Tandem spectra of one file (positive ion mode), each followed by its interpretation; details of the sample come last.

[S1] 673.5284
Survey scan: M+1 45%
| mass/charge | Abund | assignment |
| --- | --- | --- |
| 60.082 | 6 | C3H10N+ |
| 86.097 | 27 | C5H12N+ |
| 125.000 | 19 | C2H6O4P+ |
| 184.074 | 100 | C5H15NO4P+ |
Best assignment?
SM 32:2;O2, C37H73N2O6P, [M+H]+; sphingomyelin by its class-specific fragments. It comes off at 3.9 min. Collision energy 40.

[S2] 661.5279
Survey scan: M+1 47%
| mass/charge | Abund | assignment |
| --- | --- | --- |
| 60.082 | 6 | C3H10N+ |
| 86.097 | 26 | C5H12N+ |
| 125.000 | 17 | C2H6O4P+ |
| 184.074 | 100 | C5H15NO4P+ |
Annotation?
Level 3: SM 31:1;O2 | C36H73N2O6P | [M+H]+. Only the total of carbons and double bonds is known. It comes off at 4.0 min. Collision energy 40.

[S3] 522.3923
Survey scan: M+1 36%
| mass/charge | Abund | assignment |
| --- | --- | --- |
| 55.055 | 21 | C4H7+ |
| 57.071 | 29 | C4H9+ |
| 64.079 | 14 |  |
| 64.974 | 13 |  |
| 67.055 | 14 | C5H7+ |
| 69.071 | 18 | C5H9+ |
| 85.102 | 14 | C6H13+ |
| 88.113 | 20 | C5H14N+ |
| 102.129 | 19 | C6H16N+ |
| 109.102 | 15 | C8H13+ |
| 184.074 | 41 | C5H15NO4P+ |
| 248.832 | 14 |  |
| 301.801 | 65 |  |
| 343.374 | 14 |  |
| 350.380 | 100 | C24H48N+ |
| 368.390 | 51 | C24H50NO+ |
| 504.381 | 23 |  |
| 522.393 | 58 | C27H57NO6P+ precursor |
What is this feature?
[M+H]+ of LPE O-22:1, C27H56NO6P. Estimated probability 0.90. It comes off at 4.0 min. Collision energy 40.

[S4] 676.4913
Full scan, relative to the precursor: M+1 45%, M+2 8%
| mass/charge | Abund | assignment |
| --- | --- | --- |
| 60.082 | 5 | C3H10N+ |
| 86.097 | 25 | C5H12N+ |
| 125.000 | 18 | C2H6O4P+ |
| 184.074 | 100 | C5H15NO4P+ |
Identity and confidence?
[M+H]+ of PC 28:1, C36H70NO8P (rule-based lipid annotation). It comes off at 4.0 min. Collision energy 40.

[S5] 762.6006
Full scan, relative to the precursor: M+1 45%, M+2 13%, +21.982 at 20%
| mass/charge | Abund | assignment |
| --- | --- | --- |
| 60.082 | 5 | C3H10N+ |
| 86.097 | 26 | C5H12N+ |
| 125.000 | 17 | C2H6O4P+ |
| 184.074 | 100 | C5H15NO4P+ |
| 311.258 | 8 |  |
| 337.274 | 7 |  |
What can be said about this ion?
PC 34:0, C42H84NO8P, [M+H]+; phosphatidylcholine by its class-specific fragments. It comes off at 3.9 min. Collision energy 40.

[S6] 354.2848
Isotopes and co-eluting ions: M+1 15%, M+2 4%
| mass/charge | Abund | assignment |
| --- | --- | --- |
| 57.071 | 6 | C4H9+ |
| 59.050 | 35 | C3H7O+ |
| 87.045 | 13 | C4H7O2+ |
| 103.076 | 100 | C5H11O2+ |
| 163.134 | 3 |  |
| 175.133 | 4 |  |
| 301.782 | 5 |  |
What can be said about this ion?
Ion C17H40NO6+, likely [M+NH4]+ of C17H36O6; structure open. Class: Organooxygen compounds. Estimated probability 0.95. It comes off at 4.0 min. Collision energy 40.
Chance of each structure for C17H36O6 [M+NH4]+: CCCCOCCOCCOCOCCOCCOCCCC (0.38); other (0.62)

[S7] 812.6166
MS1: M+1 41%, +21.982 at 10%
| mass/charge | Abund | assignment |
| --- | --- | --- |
| 60.082 | 7 | C3H10N+ |
| 71.074 | 4 |  |
| 86.097 | 27 | C5H12N+ |
| 125.000 | 17 | C2H6O4P+ |
| 184.074 | 100 | C5H15NO4P+ |
| 311.260 | 3 |  |
| 387.291 | 3 |  |
Annotation?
Level 3: PC 38:3 | C46H86NO8P | [M+H]+. Only the total of carbons and double bonds is known. It comes off at 4.0 min. Collision energy 40.

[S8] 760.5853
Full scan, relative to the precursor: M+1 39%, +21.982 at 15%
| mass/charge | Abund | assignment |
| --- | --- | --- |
| 60.082 | 6 | C3H10N+ |
| 86.097 | 29 | C5H12N+ |
| 125.000 | 20 | C2H6O4P+ |
| 184.074 | 100 | C5H15NO4P+ |
Identity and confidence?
Lipid: PC 34:1 (C42H82NO8P, [M+H]+). It comes off at 3.9 min. Collision energy 40.

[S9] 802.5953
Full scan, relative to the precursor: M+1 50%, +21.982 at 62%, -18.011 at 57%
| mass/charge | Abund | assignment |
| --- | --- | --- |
| 60.082 | 7 | C3H10N+ |
| 86.097 | 29 | C5H12N+ |
| 98.985 | 3 |  |
| 125.000 | 20 | C2H6O4P+ |
| 184.074 | 100 | C5H15NO4P+ |
Annotation?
[M+H]+ of PC 36:2;O, C44H84NO9P. Estimated probability 0.93. It comes off at 3.9 min. Collision energy 40.

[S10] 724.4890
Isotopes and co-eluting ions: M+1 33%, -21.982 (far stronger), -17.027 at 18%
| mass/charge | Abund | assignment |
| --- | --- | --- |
| 55.055 | 16 | C4H7+ |
| 57.071 | 6 | C4H9+ |
| 59.061 | 12 |  |
| 67.055 | 21 | C5H7+ |
| 69.071 | 21 | C5H9+ |
| 71.074 | 14 |  |
| 71.087 | 6 | C5H11+ |
| 79.055 | 8 | C6H7+ |
| 81.071 | 19 | C6H9+ |
| 83.087 | 16 | C6H11+ |
| 86.097 | 98 | C5H12N+ |
| 88.113 | 13 | C5H14N+ |
| 91.055 | 6 | C7H7+ |
| 93.071 | 16 | C7H9+ |
| 95.087 | 16 | C7H11+ |
| 97.103 | 7 | C7H13+ |
| 109.102 | 9 | C8H13+ |
| 121.102 | 8 | C9H13+ |
| 125.000 | 21 |  |
| 135.118 | 7 | C10H15+ |
| 146.982 | 79 | C2H5NaO4P+ |
| 184.074 | 100 |  |
| 301.776 | 10 |  |
| 301.817 | 6 |  |
| 519.442 | 8 | C31H60NaO4+ |
| 541.423 | 40 |  |
| 665.417 | 31 | C35H63NaO8P+ |
| 724.491 | 34 | C38H72NNaO8P+ precursor |
What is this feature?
Composition C38H72NNaO8P+; not identified further. Class: Glycerophospholipids. Estimated probability 0.97. It comes off at 4.0 min. Collision energy 40.

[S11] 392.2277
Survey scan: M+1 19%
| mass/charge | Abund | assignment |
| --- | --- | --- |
| 69.034 | 11 | C4H5O+ |
| 113.060 | 100 | C6H9O2+ |
| 149.023 | 7 | C8H5O3+ |
| 150.028 | 4 |  |
| 301.797 | 4 |  |
Which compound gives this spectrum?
Ion C18H34NO8+, likely [M+NH4]+ of C18H30O8; structure open. Estimated probability 0.98. It comes off at 4.0 min. Collision energy 40.
Chance of each structure for C18H30O8 [M+NH4]+: C=C(C)C(=O)OCCOCCOCCOCCOCCOC(=O)C(=C)C (0.53); other (0.47)

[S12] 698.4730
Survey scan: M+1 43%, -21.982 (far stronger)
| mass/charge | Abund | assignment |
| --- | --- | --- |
| 55.055 | 9 | C4H7+ |
| 57.071 | 17 | C4H9+ |
| 59.061 | 17 |  |
| 60.082 | 6 | C3H10N+ |
| 67.055 | 13 | C5H7+ |
| 69.071 | 13 | C5H9+ |
| 71.074 | 10 |  |
| 71.086 | 8 | C5H11+ |
| 79.055 | 7 | C6H7+ |
| 81.071 | 10 | C6H9+ |
| 83.086 | 7 | C6H11+ |
| 86.097 | 70 | C5H12N+ |
| 93.071 | 8 | C7H9+ |
| 95.086 | 9 | C7H11+ |
| 109.102 | 7 | C8H13+ |
| 111.080 | 4 | C7H11O+ |
| 121.102 | 8 | C9H13+ |
| 123.118 | 5 | C9H15+ |
| 125.000 | 22 |  |
| 146.982 | 56 | C2H5NaO4P+ |
| 173.899 | 4 |  |
| 184.074 | 100 |  |
| 301.804 | 5 |  |
| 396.011 | 4 |  |
| 493.427 | 9 |  |
| 515.408 | 38 |  |
| 639.400 | 31 |  |
| 698.473 | 33 | C36H70NNaO8P+ precursor |
What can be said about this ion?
Composition C36H70NNaO8P+; not identified further. Class: Glycerophospholipids. Estimated probability 0.95. It comes off at 4.0 min. Collision energy 40.

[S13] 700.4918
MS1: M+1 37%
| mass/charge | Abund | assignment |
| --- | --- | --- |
| 60.082 | 6 | C3H10N+ |
| 71.074 | 3 |  |
| 86.097 | 30 | C5H12N+ |
| 125.000 | 20 | C2H6O4P+ |
| 184.074 | 100 | C5H15NO4P+ |
| 185.077 | 5 |  |
Best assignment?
[M+H]+ of PC 30:3, C38H70NO8P (rule-based lipid annotation). It comes off at 4.0 min. Collision energy 40.

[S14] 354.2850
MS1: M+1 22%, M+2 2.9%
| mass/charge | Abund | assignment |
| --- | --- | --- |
| 55.055 | 4 |  |
| 57.071 | 8 | C4H9+ |
| 59.050 | 36 | C3H7O+ |
| 87.045 | 12 | C4H7O2+ |
| 101.097 | 3 |  |
| 103.076 | 100 | C5H11O2+ |
| 119.071 | 3 |  |
| 175.133 | 4 |  |
| 301.794 | 6 |  |
Identity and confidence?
Ion C17H40NO6+, likely [M+NH4]+ of C17H36O6; structure open. Class: Organooxygen compounds. Estimated probability 0.95. It comes off at 4.0 min. Collision energy 40.
Chance of each structure for C17H36O6 [M+NH4]+: CCCCOCCOCCOCOCCOCCOCCCC (0.38); other (0.62)

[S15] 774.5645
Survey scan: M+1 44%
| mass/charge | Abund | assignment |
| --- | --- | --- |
| 60.082 | 8 | C3H10N+ |
| 71.074 | 3 |  |
| 86.097 | 29 | C5H12N+ |
| 95.086 | 4 |  |
| 125.000 | 21 | C2H6O4P+ |
| 184.074 | 100 | C5H15NO4P+ |
| 310.275 | 8 |  |
What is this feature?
Composition C42H81NO9P+; not identified further. Class: Glycerophospholipids. Estimated probability 0.95. It comes off at 4.0 min. Collision energy 40.

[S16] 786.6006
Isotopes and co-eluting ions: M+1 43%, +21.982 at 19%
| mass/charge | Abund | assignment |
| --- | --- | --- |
| 60.082 | 7 | C3H10N+ |
| 71.074 | 4 |  |
| 86.097 | 30 | C5H12N+ |
| 125.000 | 20 | C2H6O4P+ |
| 184.074 | 100 | C5H15NO4P+ |
| 311.258 | 4 |  |
Identity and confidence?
[M+H]+ of PC 36:2, C44H84NO8P (rule-based lipid annotation). It comes off at 4.0 min. Collision energy 40.

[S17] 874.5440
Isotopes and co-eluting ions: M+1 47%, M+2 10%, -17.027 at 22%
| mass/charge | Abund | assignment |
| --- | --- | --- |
| 67.055 | 25 | C5H7+ |
| 69.071 | 19 | C5H9+ |
| 79.055 | 22 | C6H7+ |
| 81.070 | 27 | C6H9+ |
| 83.087 | 14 | C6H11+ |
| 86.098 | 6 |  |
| 91.055 | 23 | C7H7+ |
| 93.071 | 20 | C7H9+ |
| 95.086 | 23 | C7H11+ |
| 97.102 | 7 | C7H13+ |
| 102.129 | 5 |  |
| 105.071 | 10 | C8H9+ |
| 107.086 | 8 | C8H11+ |
| 109.102 | 7 | C8H13+ |
| 117.071 | 7 | C9H9+ |
| 119.086 | 10 | C9H11+ |
| 121.102 | 7 | C9H13+ |
| 133.102 | 8 | C10H13+ |
| 135.117 | 6 | C10H15+ |
| 184.074 | 25 | C5H15NO4P+ |
| 203.180 | 5 | C15H23+ |
| 301.782 | 5 |  |
| 311.258 | 26 |  |
| 322.033 | 6 |  |
| 350.090 | 5 | C16H16NO8+ |
| 507.725 | 5 |  |
| 545.250 | 6 |  |
| 597.490 | 100 |  |
Identity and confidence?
Composition C45H81NO13P+; not identified further. Estimated probability 0.96. It comes off at 4.0 min. Collision energy 40.

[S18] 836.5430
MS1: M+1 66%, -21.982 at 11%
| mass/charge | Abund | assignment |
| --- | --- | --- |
| 60.082 | 6 | C3H10N+ |
| 67.055 | 40 | C5H7+ |
| 69.071 | 16 | C5H9+ |
| 79.055 | 26 | C6H7+ |
| 81.071 | 37 | C6H9+ |
| 83.086 | 7 | C6H11+ |
| 86.097 | 31 | C5H12N+ |
| 91.055 | 27 | C7H7+ |
| 93.071 | 23 | C7H9+ |
| 95.086 | 28 | C7H11+ |
| 97.102 | 5 | C7H13+ |
| 98.985 | 4 | H4O4P+ |
| 105.070 | 13 | C8H9+ |
| 107.087 | 8 | C8H11+ |
| 109.102 | 8 | C8H13+ |
| 117.070 | 5 | C9H9+ |
| 119.086 | 11 | C9H11+ |
| 121.102 | 8 | C9H13+ |
| 125.000 | 19 | C2H6O4P+ |
| 129.055 | 5 | C6H9O3+ |
| 131.086 | 6 | C10H11+ |
| 133.102 | 8 | C10H13+ |
| 184.074 | 100 | C5H15NO4P+ |
| 245.228 | 6 | C18H29+ |
| 301.771 | 6 |  |
| 301.813 | 9 |  |
| 337.274 | 92 |  |
| 385.274 | 76 | C18H42O6P+ |
Annotation?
Ion C46H79NO10P+, likely [M+H]+ of C46H78NO10P; structure open. Class: Glycerophospholipids. Estimated probability 0.91. It comes off at 4.0 min. Collision energy 40.

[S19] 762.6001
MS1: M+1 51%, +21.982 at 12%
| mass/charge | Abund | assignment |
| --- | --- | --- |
| 60.082 | 6 | C3H10N+ |
| 86.097 | 26 | C5H12N+ |
| 125.000 | 18 | C2H6O4P+ |
| 184.074 | 100 | C5H15NO4P+ |
| 311.258 | 6 |  |
| 337.274 | 5 |  |
What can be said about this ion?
[M+H]+ of PC 34:0, C42H84NO8P (rule-based lipid annotation). Sum composition; the individual chains are not resolved. It comes off at 4.0 min. Collision energy 40.

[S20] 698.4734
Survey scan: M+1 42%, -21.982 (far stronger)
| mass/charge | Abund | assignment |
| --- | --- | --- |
| 55.055 | 16 | C4H7+ |
| 57.071 | 34 | C4H9+ |
| 59.061 | 26 |  |
| 67.055 | 18 | C5H7+ |
| 69.071 | 18 | C5H9+ |
| 71.074 | 11 |  |
| 71.087 | 15 | C5H11+ |
| 81.071 | 23 | C6H9+ |
| 83.086 | 10 | C6H11+ |
| 85.102 | 6 | C6H13+ |
| 86.097 | 96 | C5H12N+ |
| 88.113 | 8 | C5H14N+ |
| 93.071 | 7 | C7H9+ |
| 95.086 | 31 | C7H11+ |
| 97.102 | 8 | C7H13+ |
| 107.086 | 6 | C8H11+ |
| 109.102 | 12 | C8H13+ |
| 121.102 | 10 | C9H13+ |
| 125.000 | 11 |  |
| 135.117 | 7 | C10H15+ |
| 146.982 | 100 | C2H5NaO4P+ |
| 184.074 | 62 |  |
| 301.808 | 17 |  |
| 334.245 | 6 |  |
| 493.425 | 18 | C29H58NaO4+ |
| 515.409 | 56 | C31H56NaO4+ |
| 639.400 | 55 |  |
| 698.472 | 48 | C36H70NNaO8P+ precursor |
Which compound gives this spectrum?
Ion C36H70NNaO8P+, likely [M+Na]+ of C36H70NO8P; structure open. Class: Glycerophospholipids. Estimated probability 0.95. It comes off at 3.9 min. Collision energy 40.

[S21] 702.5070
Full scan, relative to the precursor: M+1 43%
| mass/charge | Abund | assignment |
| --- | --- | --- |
| 60.082 | 7 | C3H10N+ |
| 71.074 | 3 |  |
| 86.097 | 31 | C5H12N+ |
| 125.000 | 20 | C2H6O4P+ |
| 184.074 | 100 | C5H15NO4P+ |
What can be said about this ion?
PC 30:2, C38H72NO8P, [M+H]+; phosphatidylcholine by its class-specific fragments. It comes off at 4.0 min. Collision energy 40.

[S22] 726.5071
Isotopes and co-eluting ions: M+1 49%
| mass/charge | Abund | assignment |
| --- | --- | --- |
| 60.082 | 6 | C3H10N+ |
| 71.074 | 3 |  |
| 86.097 | 29 | C5H12N+ |
| 88.113 | 3 |  |
| 98.985 | 3 |  |
| 125.000 | 17 | C2H6O4P+ |
| 184.074 | 100 | C5H15NO4P+ |
What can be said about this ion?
Lipid: PC 32:4 (C40H72NO8P, [M+H]+). It comes off at 4.0 min. Collision energy 40.

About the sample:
Organism or sample type: Homo sapiens; Rickettsia parkeri
Acquired on: Thermo Q Exactive HF hybrid Orbitrap
Study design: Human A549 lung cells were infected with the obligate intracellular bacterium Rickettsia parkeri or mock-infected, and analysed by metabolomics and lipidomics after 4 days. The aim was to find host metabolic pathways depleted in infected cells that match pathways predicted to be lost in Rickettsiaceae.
Strain: A549
Treatment: Rickettsia parkeri infection
Material: A549 cells
Time: 4 days
Title: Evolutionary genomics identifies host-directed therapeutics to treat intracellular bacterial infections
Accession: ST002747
